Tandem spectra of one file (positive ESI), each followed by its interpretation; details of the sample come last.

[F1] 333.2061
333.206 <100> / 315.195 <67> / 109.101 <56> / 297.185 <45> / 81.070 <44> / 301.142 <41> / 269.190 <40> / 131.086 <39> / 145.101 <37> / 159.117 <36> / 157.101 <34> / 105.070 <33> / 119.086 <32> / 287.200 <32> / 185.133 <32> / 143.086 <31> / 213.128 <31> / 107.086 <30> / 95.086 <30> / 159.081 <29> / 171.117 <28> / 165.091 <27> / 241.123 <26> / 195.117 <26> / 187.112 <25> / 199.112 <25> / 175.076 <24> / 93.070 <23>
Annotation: The ion is C20H29O4+. Estimated probability 1.00. RT = 9.0 min.
Peak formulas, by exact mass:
- 333.206 precursor
- 315.195 C20H27O3+ (loss of H2O)
- 297.185 C20H25O2+ (loss of 2 H2O)
- 287.200 C19H27O2+ (loss of CH2O2)
- 269.190 C19H25O+ (loss of CH2O2 + H2O)
- 213.128 C15H17O+ (loss of C5H12O3)
- 199.112 C14H15O+ (loss of C6H14O3)
- 187.112 C13H15O+ (loss of C7H14O3)
- 185.133 C14H17+ (loss of C6H12O4)
- 175.076 C11H11O2+ (loss of C9H18O2)
- 171.117 C13H15+ (loss of C7H14O4)
- 165.091 C10H13O2+ (loss of C10H16O2)
- 159.117 C12H15+ (loss of C8H14O4)
- 159.081 C11H11O+ (loss of C9H18O3)
- 157.101 C12H13+ (loss of C8H16O4)
- 145.101 C11H13+ (loss of C9H16O4)
- 143.086 C11H11+ (loss of C9H18O4)
- 131.086 C10H11+
- 119.086 C9H11+
- 109.101 C8H13+
- 107.086 C8H11+
- 105.070 C8H9+
- 95.086 C7H11+
- 93.070 C7H9+
- 81.070 C6H9+

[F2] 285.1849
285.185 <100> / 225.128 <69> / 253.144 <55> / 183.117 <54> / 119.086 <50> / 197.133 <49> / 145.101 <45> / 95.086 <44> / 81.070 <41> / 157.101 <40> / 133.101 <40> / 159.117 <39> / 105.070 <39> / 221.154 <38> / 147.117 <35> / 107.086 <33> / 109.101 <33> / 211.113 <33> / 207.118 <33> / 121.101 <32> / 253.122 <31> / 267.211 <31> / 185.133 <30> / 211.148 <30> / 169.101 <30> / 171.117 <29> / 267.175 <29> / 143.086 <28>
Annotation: The ion is C19H25O2+. Estimated probability 1.00. RT = 9.6 min.
Peak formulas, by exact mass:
- 285.185 precursor
- 267.175 C19H23O+ (loss of H2O)
- 225.128 C16H17O+ (loss of C3H8O)
- 221.154 C14H21O2+ (loss of C5H4)
- 211.148 C16H19+ (loss of C3H6O2)
- 211.113 C15H15O+ (loss of C4H10O)
- 207.118 C16H15+ (loss of C3H10O2)
- 197.133 C15H17+ (loss of C4H8O2)
- 185.133 C14H17+ (loss of C5H8O2)
- 183.117 C14H15+ (loss of C5H10O2)
- 171.117 C13H15+ (loss of C6H10O2)
- 169.101 C13H13+ (loss of C6H12O2)
- 159.117 C12H15+ (loss of C7H10O2)
- 157.101 C12H13+ (loss of C7H12O2)
- 147.117 C11H15+ (loss of C8H10O2)
- 145.101 C11H13+ (loss of C8H12O2)
- 143.086 C11H11+ (loss of C8H14O2)
- 133.101 C10H13+ (loss of C9H12O2)
- 121.101 C9H13+ (loss of C10H12O2)
- 119.086 C9H11+ (loss of C10H14O2)
- 109.101 C8H13+ (loss of C11H12O2)
- 107.086 C8H11+ (loss of C11H14O2)
- 105.070 C8H9+ (loss of C11H16O2)
- 95.086 C7H11+ (loss of C12H14O2)
- 81.070 C6H9+

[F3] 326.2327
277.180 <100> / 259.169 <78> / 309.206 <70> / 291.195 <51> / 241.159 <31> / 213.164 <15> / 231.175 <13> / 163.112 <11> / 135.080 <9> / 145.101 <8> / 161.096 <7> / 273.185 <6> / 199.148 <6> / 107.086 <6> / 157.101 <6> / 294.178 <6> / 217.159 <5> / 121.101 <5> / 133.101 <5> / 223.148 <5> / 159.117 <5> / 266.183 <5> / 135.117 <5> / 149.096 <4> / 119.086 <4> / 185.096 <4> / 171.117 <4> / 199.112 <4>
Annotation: Likely formula C18H28O4 ([M+NH4]+, ion C18H32NO4+). Estimated probability 0.99. RT = 9.5 min.
Peak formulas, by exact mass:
- 309.206 C18H29O4+ (loss of NH3)
- 291.195 C18H27O3+ (loss of H2O + NH3)
- 277.180 C17H25O3+ (loss of CH7NO)
- 273.185 C18H25O2+ (loss of 2 H2O + NH3)
- 259.169 C17H23O2+ (loss of CH9NO2)
- 241.159 C17H21O+ (loss of CH11NO3)
- 231.175 C16H23O+ (loss of C2H9NO3)
- 223.148 C17H19+ (loss of CH13NO4)
- 217.159 C15H21O+ (loss of C3H11NO3)
- 213.164 C16H21+ (loss of C2H11NO4)
- 199.148 C15H19+ (loss of C3H13NO4)
- 163.112 C11H15O+ (loss of C7H17NO3)
- 161.096 C11H13O+ (loss of C7H19NO3)
- 159.117 C12H15+ (loss of C6H17NO4)
- 157.101 C12H13+ (loss of C6H19NO4)
- 149.096 C10H13O+ (loss of C8H19NO3)
- 145.101 C11H13+ (loss of C7H19NO4)
- 135.117 C10H15+ (loss of C8H17NO4)
- 135.080 C9H11O+ (loss of C9H21NO3)
- 133.101 C10H13+ (loss of C8H19NO4)
- 121.101 C9H13+
- 119.086 C9H11+
- 107.086 C8H11+

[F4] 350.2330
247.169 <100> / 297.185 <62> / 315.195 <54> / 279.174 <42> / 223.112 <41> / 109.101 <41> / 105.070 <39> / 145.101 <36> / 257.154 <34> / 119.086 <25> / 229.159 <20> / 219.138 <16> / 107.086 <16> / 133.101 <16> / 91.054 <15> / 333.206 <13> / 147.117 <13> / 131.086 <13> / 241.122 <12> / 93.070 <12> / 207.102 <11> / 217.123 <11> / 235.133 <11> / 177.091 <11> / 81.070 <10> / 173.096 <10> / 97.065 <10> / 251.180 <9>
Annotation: Likely formula C20H28O4 ([M+NH4]+, ion C20H32NO4+). Estimated probability 0.99. RT = 9.2 min.
Peak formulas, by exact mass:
- 333.206 C20H29O4+ (loss of NH3)
- 315.195 C20H27O3+ (loss of H2O + NH3)
- 297.185 C20H25O2+ (loss of 2 H2O + NH3)
- 279.174 C20H23O+ (loss of H9NO3)
- 257.154 C17H21O2+ (loss of C3H11NO2)
- 251.180 C19H23+ (loss of CH9NO4)
- 247.169 C16H23O2+ (loss of C4H9NO2)
- 235.133 C14H19O3+ (loss of C6H13NO)
- 229.159 C16H21O+ (loss of C4H11NO3)
- 219.138 C14H19O2+ (loss of C6H13NO2)
- 217.123 C14H17O2+ (loss of C6H15NO2)
- 207.102 C12H15O3+ (loss of C8H17NO)
- 177.091 C11H13O2+ (loss of C9H19NO2)
- 173.096 C12H13O+ (loss of C8H19NO3)
- 147.117 C11H15+
- 145.101 C11H13+
- 133.101 C10H13+
- 131.086 C10H11+
- 119.086 C9H11+
- 109.101 C8H13+
- 107.086 C8H11+
- 105.070 C8H9+
- 97.065 C6H9O+
- 93.070 C7H9+
- 91.054 C7H7+
- 81.070 C6H9+

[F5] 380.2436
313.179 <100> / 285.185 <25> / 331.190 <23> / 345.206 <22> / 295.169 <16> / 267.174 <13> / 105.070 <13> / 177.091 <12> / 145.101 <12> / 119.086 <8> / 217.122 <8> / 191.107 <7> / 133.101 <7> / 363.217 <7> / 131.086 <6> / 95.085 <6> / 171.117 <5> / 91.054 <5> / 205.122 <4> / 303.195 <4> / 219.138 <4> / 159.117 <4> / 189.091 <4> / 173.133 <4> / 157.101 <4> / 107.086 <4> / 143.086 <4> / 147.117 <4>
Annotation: The ion is C21H34NO5+. Estimated probability 1.00. RT = 9.6 min.
Peak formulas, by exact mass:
- 363.217 C21H31O5+ (loss of NH3)
- 345.206 C21H29O4+ (loss of H2O + NH3)
- 331.190 C20H27O4+ (loss of CH7NO)
- 313.179 C20H25O3+ (loss of CH9NO2)
- 303.195 C19H27O3+ (loss of C2H7NO2)
- 295.169 C20H23O2+ (loss of CH11NO3)
- 285.185 C19H25O2+ (loss of C2H9NO3)
- 267.174 C19H23O+ (loss of C2H11NO4)
- 219.138 C14H19O2+ (loss of C7H15NO3)
- 217.122 C14H17O2+ (loss of C7H17NO3)
- 205.122 C13H17O2+ (loss of C8H17NO3)
- 191.107 C12H15O2+ (loss of C9H19NO3)
- 177.091 C11H13O2+
- 171.117 C13H15+
- 159.117 C12H15+
- 145.101 C11H13+
- 133.101 C10H13+
- 131.086 C10H11+
- 119.086 C9H11+
- 105.070 C8H9+
- 95.085 C7H11+
- 91.054 C7H7+

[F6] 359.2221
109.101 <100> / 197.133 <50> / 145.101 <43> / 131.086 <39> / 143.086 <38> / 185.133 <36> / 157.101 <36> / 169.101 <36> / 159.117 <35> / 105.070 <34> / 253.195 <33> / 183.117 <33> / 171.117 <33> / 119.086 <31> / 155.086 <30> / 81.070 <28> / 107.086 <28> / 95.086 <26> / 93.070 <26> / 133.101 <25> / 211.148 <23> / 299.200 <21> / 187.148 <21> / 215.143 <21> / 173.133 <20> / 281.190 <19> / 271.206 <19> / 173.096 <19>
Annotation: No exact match. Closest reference: 7-hydroxy-1,4a-dimethyl-9-oxo-7-propan-2-yl-2,3,4,4b,5,6,10,10a-octahydrophenanthrene-1-carboxylic acid, CC(C)C1(O)C=C2C(=O)CC3C(C)(C(=O)O)CCCC3(C)C2CC1 ([M+H-H2O]+ 317.2111), shifted by +42.0106 (+C2H2O). Ion formula C22H31O4+. Likely change: an acetyl group added. The formula is firmer than the structure. RT = 9.3 min.
Peak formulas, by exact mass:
- 299.200 C20H27O2+ (loss of C2H4O2)
- 271.206 C19H27O+ (loss of C3H4O3)
- 253.195 C19H25+ (loss of C3H6O4)
- 215.143 C15H19O+ (loss of C7H12O3)
- 211.148 C16H19+ (loss of C6H12O4)
- 197.133 C15H17+ (loss of C7H14O4)
- 187.148 C14H19+ (loss of C8H12O4)
- 185.133 C14H17+ (loss of C8H14O4)
- 183.117 C14H15+ (loss of C8H16O4)
- 173.133 C13H17+ (loss of C9H14O4)
- 173.096 C12H13O+ (loss of C10H18O3)
- 171.117 C13H15+ (loss of C9H16O4)
- 169.101 C13H13+ (loss of C9H18O4)
- 159.117 C12H15+
- 157.101 C12H13+
- 155.086 C12H11+
- 145.101 C11H13+
- 143.086 C11H11+
- 133.101 C10H13+
- 131.086 C10H11+
- 119.086 C9H11+
- 109.101 C8H13+
- 107.086 C8H11+
- 105.070 C8H9+
- 95.086 C7H11+
- 93.070 C7H9+
- 81.070 C6H9+

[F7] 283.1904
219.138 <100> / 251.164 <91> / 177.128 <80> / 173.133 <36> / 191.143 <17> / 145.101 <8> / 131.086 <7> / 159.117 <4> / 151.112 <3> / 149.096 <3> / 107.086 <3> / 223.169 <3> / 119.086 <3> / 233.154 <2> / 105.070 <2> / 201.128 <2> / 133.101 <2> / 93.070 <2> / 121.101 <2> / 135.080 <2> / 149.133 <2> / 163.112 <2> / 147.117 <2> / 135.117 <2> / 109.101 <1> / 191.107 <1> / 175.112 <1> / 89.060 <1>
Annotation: Likely formula C16H26O4 ([M+H]+, ion C16H27O4+). Estimated probability 0.95. RT = 9.3 min.
Peak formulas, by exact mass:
- 251.164 C15H23O3+ (loss of CH4O)
- 219.138 C14H19O2+ (loss of C2H8O2)
- 191.143 C13H19O+ (loss of C3H8O3)
- 177.128 C12H17O+ (loss of C4H10O3)
- 173.133 C13H17+ (loss of C3H10O4)
- 145.101 C11H13+ (loss of C5H14O4)
- 131.086 C10H11+ (loss of C6H16O4)

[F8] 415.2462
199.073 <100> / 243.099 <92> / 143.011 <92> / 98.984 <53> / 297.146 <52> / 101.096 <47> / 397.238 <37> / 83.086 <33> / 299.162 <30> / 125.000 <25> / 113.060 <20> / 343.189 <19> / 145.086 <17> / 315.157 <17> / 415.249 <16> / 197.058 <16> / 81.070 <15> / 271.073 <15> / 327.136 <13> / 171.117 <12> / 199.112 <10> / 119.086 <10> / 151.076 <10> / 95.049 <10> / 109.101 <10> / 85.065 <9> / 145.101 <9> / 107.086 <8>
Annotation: [M+H]+ of C18H39O8P; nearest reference CCCCOCCOP(=O)(OCCOCCCC)OCCOCCC(C)O, or a close isomer. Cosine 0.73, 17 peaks. RT = 9.1 min.
Peak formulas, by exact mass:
- 415.249 precursor
- 343.189 C14H32O7P+ (loss of C4H8O)
- 315.157 C12H28O7P+ (loss of C6H12O)
- 299.162 C12H28O6P+ (loss of C6H12O2)
- 297.146 C12H26O6P+ (loss of C6H14O2)
- 243.099 C8H20O6P+ (loss of C10H20O2)
- 199.073 C6H16O5P+
- 197.058 C6H14O5P+
- 143.011 C2H8O5P+
- 125.000 C2H6O4P+
- 101.096 C6H13O+
- 98.984 H4O4P+
- 83.086 C6H11+
- 81.070 C6H9+

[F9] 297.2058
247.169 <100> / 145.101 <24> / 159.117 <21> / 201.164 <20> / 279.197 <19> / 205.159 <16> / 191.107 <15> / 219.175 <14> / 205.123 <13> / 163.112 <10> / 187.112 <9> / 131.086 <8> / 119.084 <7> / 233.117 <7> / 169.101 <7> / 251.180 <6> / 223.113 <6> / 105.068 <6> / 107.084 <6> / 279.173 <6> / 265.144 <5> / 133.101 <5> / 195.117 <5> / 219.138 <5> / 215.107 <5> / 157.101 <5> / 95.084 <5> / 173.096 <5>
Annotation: Likely formula C17H28O4 ([M+H]+, ion C17H29O4+). Estimated probability 0.92. RT = 9.2 min.
Peak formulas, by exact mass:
- 279.197 C17H27O3+ (loss of H2O)
- 247.169 C16H23O2+ (loss of CH6O2)
- 219.175 C15H23O+ (loss of C2H6O3)
- 219.138 C14H19O2+ (loss of C3H10O2)
- 205.159 C14H21O+ (loss of C3H8O3)
- 201.164 C15H21+ (loss of C2H8O4)
- 195.117 C15H15+ (loss of C2H14O4)
- 163.112 C11H15O+ (loss of C6H14O3)
- 159.117 C12H15+ (loss of C5H14O4)
- 157.101 C12H13+ (loss of C5H16O4)
- 145.101 C11H13+ (loss of C6H16O4)
- 133.101 C10H13+ (loss of C7H16O4)
- 131.086 C10H11+ (loss of C7H18O4)

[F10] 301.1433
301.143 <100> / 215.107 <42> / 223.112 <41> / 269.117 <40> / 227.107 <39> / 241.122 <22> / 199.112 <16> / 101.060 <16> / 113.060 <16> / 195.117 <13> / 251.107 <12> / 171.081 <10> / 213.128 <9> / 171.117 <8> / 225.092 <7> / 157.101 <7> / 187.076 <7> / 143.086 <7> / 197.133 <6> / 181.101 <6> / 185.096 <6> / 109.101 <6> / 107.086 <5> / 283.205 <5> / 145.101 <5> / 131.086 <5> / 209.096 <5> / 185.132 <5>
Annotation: The ion is C18H21O4+. Estimated probability 0.97. RT = 9.1 min.
Peak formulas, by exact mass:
- 301.143 precursor
- 269.117 C17H17O3+ (loss of CH4O)
- 251.107 C17H15O2+ (loss of CH6O2)
- 241.122 C16H17O2+ (loss of C2H4O2)
- 227.107 C15H15O2+ (loss of C3H6O2)
- 225.092 C15H13O2+ (loss of C3H8O2)
- 223.112 C16H15O+ (loss of C2H6O3)
- 215.107 C14H15O2+ (loss of C4H6O2)
- 213.128 C15H17O+ (loss of C3H4O3)
- 209.096 C15H13O+ (loss of C3H8O3)
- 199.112 C14H15O+ (loss of C4H6O3)
- 197.133 C15H17+ (loss of C3H4O4)
- 195.117 C15H15+ (loss of C3H6O4)
- 187.076 C12H11O2+ (loss of C6H10O2)
- 185.132 C14H17+ (loss of C4H4O4)
- 185.096 C13H13O+ (loss of C5H8O3)
- 181.101 C14H13+ (loss of C4H8O4)
- 171.117 C13H15+ (loss of C5H6O4)
- 171.081 C12H11O+ (loss of C6H10O3)
- 157.101 C12H13+ (loss of C6H8O4)
- 145.101 C11H13+ (loss of C7H8O4)
- 143.086 C11H11+ (loss of C7H10O4)
- 131.086 C10H11+ (loss of C8H10O4)
- 113.060 C6H9O2+ (loss of C12H12O2)
- 109.101 C8H13+ (loss of C10H8O4)
- 107.086 C8H11+ (loss of C10H10O4)
- 101.060 C5H9O2+

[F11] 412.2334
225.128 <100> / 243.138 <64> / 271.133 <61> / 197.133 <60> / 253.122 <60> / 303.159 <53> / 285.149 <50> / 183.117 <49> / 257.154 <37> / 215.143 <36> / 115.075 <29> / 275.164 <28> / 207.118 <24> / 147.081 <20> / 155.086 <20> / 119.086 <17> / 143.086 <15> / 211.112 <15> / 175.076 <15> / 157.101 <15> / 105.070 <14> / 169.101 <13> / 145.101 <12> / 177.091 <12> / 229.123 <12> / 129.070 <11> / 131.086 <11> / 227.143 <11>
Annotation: Likely formula C21H30O7 ([M+NH4]+, ion C21H34NO7+). Estimated probability 0.98. RT = 9.5 min.
Peak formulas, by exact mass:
- 303.159 C18H23O4+ (loss of C3H11NO3)
- 285.149 C18H21O3+ (loss of C3H13NO4)
- 275.164 C17H23O3+ (loss of C4H11NO4)
- 225.128 C16H17O+ (loss of C5H17NO6)
- 215.143 C15H19O+ (loss of C6H15NO6)
- 211.112 C15H15O+
- 207.118 C16H15+
- 197.133 C15H17+
- 183.117 C14H15+
- 177.091 C11H13O2+
- 175.076 C11H11O2+
- 169.101 C13H13+
- 157.101 C12H13+
- 155.086 C12H11+
- 147.081 C10H11O+
- 145.101 C11H13+
- 143.086 C11H11+
- 131.086 C10H11+
- 129.070 C10H9+
- 119.086 C9H11+
- 115.075 C6H11O2+
- 105.070 C8H9+

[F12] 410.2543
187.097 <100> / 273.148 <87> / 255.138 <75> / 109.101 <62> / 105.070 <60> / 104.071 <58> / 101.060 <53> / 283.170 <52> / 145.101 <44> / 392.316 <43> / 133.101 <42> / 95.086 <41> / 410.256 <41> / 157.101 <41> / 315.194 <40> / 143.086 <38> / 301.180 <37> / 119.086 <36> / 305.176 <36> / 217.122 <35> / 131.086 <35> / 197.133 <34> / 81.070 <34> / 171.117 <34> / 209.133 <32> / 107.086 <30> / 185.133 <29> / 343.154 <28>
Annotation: The ion is C22H36NO6+. Estimated probability 0.98. RT = 9.2 min.
Peak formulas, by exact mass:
- 410.256 precursor
- 305.176 C18H25O4+ (loss of C4H11NO2)
- 301.180 C19H25O3+ (loss of C3H11NO3)
- 283.170 C19H23O2+ (loss of C3H13NO4)
- 217.122 C14H17O2+ (loss of C8H19NO4)
- 209.133 C16H17+
- 197.133 C15H17+
- 187.097 C9H15O4+
- 185.133 C14H17+
- 171.117 C13H15+
- 157.101 C12H13+
- 145.101 C11H13+
- 143.086 C11H11+
- 133.101 C10H13+
- 131.086 C10H11+
- 119.086 C9H11+
- 109.101 C8H13+
- 107.086 C8H11+
- 105.070 C8H9+
- 101.060 C5H9O2+
- 95.086 C7H11+
- 81.070 C6H9+

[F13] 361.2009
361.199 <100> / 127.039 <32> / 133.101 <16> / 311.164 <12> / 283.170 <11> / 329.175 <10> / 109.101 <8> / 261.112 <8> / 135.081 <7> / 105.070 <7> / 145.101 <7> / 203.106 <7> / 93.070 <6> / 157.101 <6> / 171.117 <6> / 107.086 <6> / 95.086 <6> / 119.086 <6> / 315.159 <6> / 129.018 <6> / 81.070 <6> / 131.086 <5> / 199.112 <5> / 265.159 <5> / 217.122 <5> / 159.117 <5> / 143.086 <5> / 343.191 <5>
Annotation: The ion is C21H29O5+. Estimated probability 1.00. RT = 9.1 min.
Peak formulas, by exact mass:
- 361.199 precursor
- 343.191 C21H27O4+ (loss of H2O)
- 329.175 C20H25O4+ (loss of CH4O)
- 315.159 C19H23O4+ (loss of C2H6O)
- 311.164 C20H23O3+ (loss of CH6O2)
- 283.170 C19H23O2+ (loss of C2H6O3)
- 265.159 C19H21O+ (loss of C2H8O4)
- 261.112 C15H17O4+ (loss of C6H12O)
- 217.122 C14H17O2+ (loss of C7H12O3)
- 199.112 C14H15O+ (loss of C7H14O4)
- 171.117 C13H15+ (loss of C8H14O5)
- 159.117 C12H15+
- 157.101 C12H13+
- 145.101 C11H13+
- 143.086 C11H11+
- 135.081 C9H11O+
- 133.101 C10H13+
- 131.086 C10H11+
- 129.018 C5H5O4+
- 127.039 C6H7O3+
- 119.086 C9H11+
- 109.101 C8H13+
- 107.086 C8H11+
- 105.070 C8H9+
- 95.086 C7H11+
- 93.070 C7H9+
- 81.070 C6H9+

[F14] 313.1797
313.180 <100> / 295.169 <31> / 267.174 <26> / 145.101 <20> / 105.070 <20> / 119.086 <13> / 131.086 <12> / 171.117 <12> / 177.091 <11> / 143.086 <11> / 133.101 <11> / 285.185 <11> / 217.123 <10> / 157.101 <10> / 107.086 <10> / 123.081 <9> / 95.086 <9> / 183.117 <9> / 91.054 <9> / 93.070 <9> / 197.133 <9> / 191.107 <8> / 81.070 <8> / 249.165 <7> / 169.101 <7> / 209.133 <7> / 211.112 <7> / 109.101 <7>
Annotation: The ion is C20H25O3+. Estimated probability 1.00. RT = 9.6 min.
Peak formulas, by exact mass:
- 313.180 precursor
- 295.169 C20H23O2+ (loss of H2O)
- 285.185 C19H25O2+ (loss of CO)
- 267.174 C19H23O+ (loss of CH2O2)
- 217.123 C14H17O2+ (loss of C6H8O)
- 211.112 C15H15O+ (loss of C5H10O2)
- 209.133 C16H17+ (loss of C4H8O3)
- 197.133 C15H17+ (loss of C5H8O3)
- 191.107 C12H15O2+ (loss of C8H10O)
- 183.117 C14H15+ (loss of C6H10O3)
- 177.091 C11H13O2+ (loss of C9H12O)
- 171.117 C13H15+ (loss of C7H10O3)
- 169.101 C13H13+ (loss of C7H12O3)
- 157.101 C12H13+ (loss of C8H12O3)
- 145.101 C11H13+ (loss of C9H12O3)
- 143.086 C11H11+ (loss of C9H14O3)
- 133.101 C10H13+ (loss of C10H12O3)
- 131.086 C10H11+ (loss of C10H14O3)
- 123.081 C8H11O+ (loss of C12H14O2)
- 119.086 C9H11+ (loss of C11H14O3)
- 109.101 C8H13+
- 107.086 C8H11+
- 105.070 C8H9+
- 95.086 C7H11+
- 93.070 C7H9+
- 91.054 C7H7+
- 81.070 C6H9+

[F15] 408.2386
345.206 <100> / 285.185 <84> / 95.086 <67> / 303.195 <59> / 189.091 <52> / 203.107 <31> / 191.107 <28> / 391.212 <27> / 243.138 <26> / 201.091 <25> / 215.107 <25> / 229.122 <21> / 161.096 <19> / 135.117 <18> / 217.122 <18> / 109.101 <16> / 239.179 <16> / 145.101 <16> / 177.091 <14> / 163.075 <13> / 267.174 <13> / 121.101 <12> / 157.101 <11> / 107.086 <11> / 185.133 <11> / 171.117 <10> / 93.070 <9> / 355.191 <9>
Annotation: Likely formula C22H30O6 ([M+NH4]+, ion C22H34NO6+). Estimated probability 0.98. RT = 9.3 min.
Peak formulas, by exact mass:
- 391.212 C22H31O6+ (loss of NH3)
- 355.191 C22H27O4+ (loss of 2 H2O + NH3)
- 345.206 C21H29O4+ (loss of CH5NO2)
- 303.195 C19H27O3+ (loss of C3H7NO3)
- 285.185 C19H25O2+ (loss of C3H9NO4)
- 267.174 C19H23O+ (loss of C3H11NO5)
- 243.138 C16H19O2+ (loss of C6H15NO4)
- 239.179 C18H23+ (loss of C4H11NO6)
- 229.122 C15H17O2+ (loss of C7H17NO4)
- 217.122 C14H17O2+ (loss of C8H17NO4)
- 215.107 C14H15O2+ (loss of C8H19NO4)
- 203.107 C13H15O2+
- 201.091 C13H13O2+
- 191.107 C12H15O2+
- 189.091 C12H13O2+
- 185.133 C14H17+
- 177.091 C11H13O2+
- 171.117 C13H15+
- 163.075 C10H11O2+
- 161.096 C11H13O+
- 157.101 C12H13+
- 145.101 C11H13+
- 135.117 C10H15+
- 121.101 C9H13+
- 109.101 C8H13+
- 107.086 C8H11+
- 95.086 C7H11+
- 93.070 C7H9+

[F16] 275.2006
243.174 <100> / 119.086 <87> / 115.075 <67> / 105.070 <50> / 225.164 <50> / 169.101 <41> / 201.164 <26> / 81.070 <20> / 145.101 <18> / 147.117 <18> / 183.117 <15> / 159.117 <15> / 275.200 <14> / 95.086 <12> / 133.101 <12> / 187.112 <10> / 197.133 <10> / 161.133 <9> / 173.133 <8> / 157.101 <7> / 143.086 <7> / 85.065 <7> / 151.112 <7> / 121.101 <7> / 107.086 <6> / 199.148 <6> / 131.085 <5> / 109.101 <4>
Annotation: The ion is C18H27O2+. Estimated probability 1.00. RT = 9.3 min.
Peak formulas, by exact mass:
- 275.200 precursor
- 243.174 C17H23O+ (loss of CH4O)
- 225.164 C17H21+ (loss of CH6O2)
- 201.164 C15H21+ (loss of C3H6O2)
- 199.148 C15H19+ (loss of C3H8O2)
- 197.133 C15H17+ (loss of C3H10O2)
- 187.112 C13H15O+ (loss of C5H12O)
- 173.133 C13H17+ (loss of C5H10O2)
- 161.133 C12H17+ (loss of C6H10O2)
- 159.117 C12H15+ (loss of C6H12O2)
- 157.101 C12H13+ (loss of C6H14O2)
- 151.112 C10H15O+ (loss of C8H12O)
- 147.117 C11H15+ (loss of C7H12O2)
- 145.101 C11H13+ (loss of C7H14O2)
- 143.086 C11H11+ (loss of C7H16O2)
- 133.101 C10H13+ (loss of C8H14O2)
- 131.085 C10H11+ (loss of C8H16O2)
- 121.101 C9H13+ (loss of C9H14O2)
- 119.086 C9H11+ (loss of C9H16O2)
- 115.075 C6H11O2+ (loss of C12H16)
- 109.101 C8H13+ (loss of C10H14O2)
- 107.086 C8H11+ (loss of C10H16O2)
- 105.070 C8H9+ (loss of C10H18O2)
- 95.086 C7H11+ (loss of C11H16O2)
- 85.065 C5H9O+ (loss of C13H18O)
- 81.070 C6H9+ (loss of C12H18O2)

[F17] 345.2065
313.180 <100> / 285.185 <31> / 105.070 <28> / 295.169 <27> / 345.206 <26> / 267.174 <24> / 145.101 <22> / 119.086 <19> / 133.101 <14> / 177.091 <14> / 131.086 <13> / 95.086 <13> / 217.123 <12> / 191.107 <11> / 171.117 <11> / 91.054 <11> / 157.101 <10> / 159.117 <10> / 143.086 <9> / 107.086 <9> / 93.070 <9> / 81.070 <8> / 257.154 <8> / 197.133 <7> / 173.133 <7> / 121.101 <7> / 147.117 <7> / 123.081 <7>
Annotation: The ion is C21H29O4+. Estimated probability 1.00. RT = 9.6 min.
Peak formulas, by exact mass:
- 345.206 precursor
- 313.180 C20H25O3+ (loss of CH4O)
- 295.169 C20H23O2+ (loss of CH6O2)
- 285.185 C19H25O2+ (loss of C2H4O2)
- 267.174 C19H23O+ (loss of C2H6O3)
- 257.154 C17H21O2+ (loss of C4H8O2)
- 217.123 C14H17O2+ (loss of C7H12O2)
- 197.133 C15H17+ (loss of C6H12O4)
- 191.107 C12H15O2+ (loss of C9H14O2)
- 177.091 C11H13O2+ (loss of C10H16O2)
- 173.133 C13H17+ (loss of C8H12O4)
- 171.117 C13H15+ (loss of C8H14O4)
- 159.117 C12H15+ (loss of C9H14O4)
- 157.101 C12H13+ (loss of C9H16O4)
- 147.117 C11H15+ (loss of C10H14O4)
- 145.101 C11H13+
- 143.086 C11H11+
- 133.101 C10H13+
- 131.086 C10H11+
- 123.081 C8H11O+
- 121.101 C9H13+
- 119.086 C9H11+
- 107.086 C8H11+
- 105.070 C8H9+
- 95.086 C7H11+
- 93.070 C7H9+
- 91.054 C7H7+
- 81.070 C6H9+

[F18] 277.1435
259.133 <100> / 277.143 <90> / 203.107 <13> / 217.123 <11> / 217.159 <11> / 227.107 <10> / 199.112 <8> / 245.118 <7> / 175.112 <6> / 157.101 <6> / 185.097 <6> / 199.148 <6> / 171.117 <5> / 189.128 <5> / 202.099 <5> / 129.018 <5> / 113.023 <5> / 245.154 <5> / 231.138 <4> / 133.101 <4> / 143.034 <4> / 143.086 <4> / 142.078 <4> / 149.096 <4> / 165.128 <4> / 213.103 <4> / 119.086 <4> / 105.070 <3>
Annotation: The ion is C16H21O4+. Estimated probability 1.00. RT = 9.4 min.
Peak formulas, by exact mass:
- 277.143 precursor
- 259.133 C16H19O3+ (loss of H2O)
- 245.118 C15H17O3+ (loss of CH4O)
- 231.138 C15H19O2+ (loss of CH2O2)
- 227.107 C15H15O2+ (loss of CH6O2)
- 217.123 C14H17O2+ (loss of C2H4O2)
- 203.107 C13H15O2+ (loss of C3H6O2)
- 199.148 C15H19+ (loss of CH2O4)
- 199.112 C14H15O+ (loss of C2H6O3)
- 189.128 C13H17O+ (loss of C3H4O3)
- 185.097 C13H13O+ (loss of C3H8O3)
- 175.112 C12H15O+ (loss of C4H6O3)
- 171.117 C13H15+ (loss of C3H6O4)
- 157.101 C12H13+ (loss of C4H8O4)
- 143.086 C11H11+ (loss of C5H10O4)
- 143.034 C6H7O4+ (loss of C10H14)
- 133.101 C10H13+ (loss of C6H8O4)
- 129.018 C5H5O4+ (loss of C11H16)
- 113.023 C5H5O3+ (loss of C11H16O)

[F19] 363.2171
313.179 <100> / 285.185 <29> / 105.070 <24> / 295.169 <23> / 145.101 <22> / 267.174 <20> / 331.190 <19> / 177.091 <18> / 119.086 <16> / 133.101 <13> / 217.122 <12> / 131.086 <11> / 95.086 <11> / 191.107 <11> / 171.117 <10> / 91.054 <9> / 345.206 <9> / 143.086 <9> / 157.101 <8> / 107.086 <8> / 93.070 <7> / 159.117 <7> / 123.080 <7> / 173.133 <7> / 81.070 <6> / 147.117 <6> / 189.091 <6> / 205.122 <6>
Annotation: Likely formula C21H30O5 ([M+H]+, ion C21H31O5+). Estimated probability 0.90. RT = 9.6 min.
Peak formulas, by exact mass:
- 345.206 C21H29O4+ (loss of H2O)
- 331.190 C20H27O4+ (loss of CH4O)
- 313.179 C20H25O3+ (loss of CH6O2)
- 295.169 C20H23O2+ (loss of CH8O3)
- 285.185 C19H25O2+ (loss of C2H6O3)
- 267.174 C19H23O+ (loss of C2H8O4)
- 217.122 C14H17O2+ (loss of C7H14O3)
- 205.122 C13H17O2+ (loss of C8H14O3)
- 191.107 C12H15O2+ (loss of C9H16O3)
- 189.091 C12H13O2+ (loss of C9H18O3)
- 177.091 C11H13O2+ (loss of C10H18O3)
- 173.133 C13H17+ (loss of C8H14O5)
- 171.117 C13H15+ (loss of C8H16O5)
- 159.117 C12H15+
- 157.101 C12H13+
- 147.117 C11H15+
- 145.101 C11H13+
- 143.086 C11H11+
- 133.101 C10H13+
- 131.086 C10H11+
- 123.080 C8H11O+
- 119.086 C9H11+
- 107.086 C8H11+
- 105.070 C8H9+
- 95.086 C7H11+
- 93.070 C7H9+
- 91.054 C7H7+
- 81.070 C6H9+

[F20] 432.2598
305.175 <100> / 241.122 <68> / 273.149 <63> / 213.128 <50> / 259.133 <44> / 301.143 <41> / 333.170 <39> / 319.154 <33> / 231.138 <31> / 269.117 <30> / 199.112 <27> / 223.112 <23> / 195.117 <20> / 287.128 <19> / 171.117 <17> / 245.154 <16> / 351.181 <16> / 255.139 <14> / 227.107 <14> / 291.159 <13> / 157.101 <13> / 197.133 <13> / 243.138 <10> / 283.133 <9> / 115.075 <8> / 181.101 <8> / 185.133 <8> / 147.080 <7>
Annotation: Likely formula C21H34O8 ([M+NH4]+, ion C21H38NO8+). Estimated probability 0.96. RT = 9.2 min.
Peak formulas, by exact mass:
- 351.181 C19H27O6+ (loss of C2H11NO2)
- 333.170 C19H25O5+ (loss of C2H13NO3)
- 319.154 C18H23O5+ (loss of C3H15NO3)
- 305.175 C18H25O4+ (loss of C3H13NO4)
- 301.143 C18H21O4+ (loss of C3H17NO4)
- 231.138 C15H19O2+
- 227.107 C15H15O2+
- 223.112 C16H15O+
- 213.128 C15H17O+
- 199.112 C14H15O+
- 197.133 C15H17+
- 195.117 C15H15+
- 185.133 C14H17+
- 181.101 C14H13+
- 171.117 C13H15+
- 157.101 C12H13+
- 147.080 C10H11O+
- 115.075 C6H11O2+

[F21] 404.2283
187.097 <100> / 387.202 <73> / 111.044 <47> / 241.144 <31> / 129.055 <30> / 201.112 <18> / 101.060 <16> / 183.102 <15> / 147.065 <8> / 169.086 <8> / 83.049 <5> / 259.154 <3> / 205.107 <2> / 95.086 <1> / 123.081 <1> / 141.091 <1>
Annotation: Likely formula C19H30O8 ([M+NH4]+, ion C19H34NO8+). Estimated probability 1.00. RT = 9.4 min.
Peak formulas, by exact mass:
- 387.202 C19H31O8+ (loss of NH3)
- 241.144 C13H21O4+ (loss of C6H13NO4)
- 201.112 C10H17O4+
- 187.097 C9H15O4+
- 183.102 C10H15O3+
- 169.086 C9H13O3+
- 147.065 C6H11O4+
- 129.055 C6H9O3+
- 111.044 C6H7O2+
- 101.060 C5H9O2+
- 83.049 C5H7O+

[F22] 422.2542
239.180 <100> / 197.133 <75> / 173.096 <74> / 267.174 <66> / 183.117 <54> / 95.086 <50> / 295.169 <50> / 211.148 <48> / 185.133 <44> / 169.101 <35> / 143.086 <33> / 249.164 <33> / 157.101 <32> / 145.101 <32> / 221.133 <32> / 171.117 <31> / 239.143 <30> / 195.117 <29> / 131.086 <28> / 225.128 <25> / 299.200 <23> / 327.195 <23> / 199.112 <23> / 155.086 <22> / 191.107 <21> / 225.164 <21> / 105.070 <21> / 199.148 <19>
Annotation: Likely formula C23H32O6 ([M+NH4]+, ion C23H36NO6+). Estimated probability 0.99. RT = 9.4 min.
Peak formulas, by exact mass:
- 327.195 C21H27O3+ (loss of C2H9NO3)
- 299.200 C20H27O2+ (loss of C3H9NO4)
- 295.169 C20H23O2+ (loss of C3H13NO4)
- 239.180 C18H23+ (loss of C5H13NO6)
- 225.164 C17H21+ (loss of C6H15NO6)
- 225.128 C16H17O+ (loss of C7H19NO5)
- 221.133 C17H17+
- 211.148 C16H19+
- 199.148 C15H19+
- 199.112 C14H15O+
- 197.133 C15H17+
- 195.117 C15H15+
- 191.107 C12H15O2+
- 185.133 C14H17+
- 183.117 C14H15+
- 173.096 C12H13O+
- 171.117 C13H15+
- 169.101 C13H13+
- 157.101 C12H13+
- 155.086 C12H11+
- 145.101 C11H13+
- 143.086 C11H11+
- 131.086 C10H11+
- 105.070 C8H9+
- 95.086 C7H11+

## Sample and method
Source given for the study: environmental samples
Mass spectrometer: Q Exactive
Study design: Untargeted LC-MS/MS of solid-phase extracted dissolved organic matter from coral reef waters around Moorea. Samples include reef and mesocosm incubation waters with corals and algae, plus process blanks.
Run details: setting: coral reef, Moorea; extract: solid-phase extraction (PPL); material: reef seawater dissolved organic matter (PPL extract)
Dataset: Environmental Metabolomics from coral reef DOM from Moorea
